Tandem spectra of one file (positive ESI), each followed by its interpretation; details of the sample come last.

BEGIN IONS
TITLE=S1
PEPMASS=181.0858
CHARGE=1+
55.018 15 C3H3O+ (C7H10O2 lost)
79.054 9 C6H7+ (C4H6O3 lost)
81.070 4
85.028 3
91.054 7 C7H7+ (C3H6O3 lost)
93.070 16 C7H9+ (C3H4O3 lost)
97.101 4 C7H13+ (C3O3 lost)
107.086 52 C8H11+ (C2H2O3 lost)
111.044 7 C6H7O2+ (C4H6O lost)
117.070 9 C9H9+ (CH2O2 + H2O lost)
121.101 24
123.081 4
125.096 100 C8H13O+ (C2O2 lost)
135.080 23 C9H11O+ (CH2O2 lost)
149.096 6
153.091 88 C9H13O2+ (CO lost)
163.075 8 C10H11O2+ (H2O lost)
181.086 69 C10H13O3+ precursor
END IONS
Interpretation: Composition C10H13O3+; not identified further. Elutes at 15.7 min.

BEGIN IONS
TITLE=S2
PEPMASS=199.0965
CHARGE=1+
69.070 36 C5H9+ (C5H6O4 lost)
71.049 27 C4H7O+ (C6H8O3 lost)
97.065 20 C6H9O+ (C4H6O3 lost)
107.086 70 C8H11+ (C2H4O4 lost)
111.117 12 C8H15+ (C2O4 lost)
121.101 100 C9H13+ (CH2O4 lost)
125.096 10 C8H13O+ (C2H2O3 lost)
129.091 45 C7H13O2+ (C3H2O2 lost)
135.080 12 C9H11O+ (CH2O2 + H2O lost)
139.075 11 C8H11O2+ (C2H4O2 lost)
139.112 65
149.096 27
153.091 21 C9H13O2+ (CH2O2 lost)
163.075 14 C10H11O2+ (2 H2O lost)
167.107 13
181.086 19 C10H13O3+ (H2O lost)
181.122 21
199.097 19 C10H15O4+ precursor
END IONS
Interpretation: Composition C10H15O4+; not identified further. Elutes at 15.7 min.

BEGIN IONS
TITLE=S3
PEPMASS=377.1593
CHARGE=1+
81.070 24 C6H9+
109.065 18 C7H9O+
137.060 48 C8H9O2+
155.070 20 C8H11O3+
203.071 29 C12H11O3+ (C8H14O4 lost)
205.086 26 C12H13O3+ (C8H12O4 lost)
267.086 16 C13H15O6+ (C7H10O lost)
299.128 19 C18H19O4+ (C2H6O3 lost)
313.144 16 C19H21O4+ (CH2O2 + H2O lost)
317.138 18 C18H21O5+ (C2H4O2 lost)
329.138 21 C19H21O5+ (CH4O2 lost)
331.154 48 C19H23O5+ (CH2O2 lost)
341.139 25 C20H21O5+ (2 H2O lost)
345.133 17 C19H21O6+ (CH4O lost)
347.149 25 C19H23O6+ (CH2O lost)
359.149 100 C20H23O6+ (H2O lost)
359.185 21
377.159 69 C20H25O7+ precursor
END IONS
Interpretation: Composition C20H25O7+; not identified further. Elutes at 15.7 min.

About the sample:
Source given for the study: environmental samples
Method: laboratory 24
Extract: PPL solid-phase extraction
Material: algae extract 5% in marine DOM
Dataset: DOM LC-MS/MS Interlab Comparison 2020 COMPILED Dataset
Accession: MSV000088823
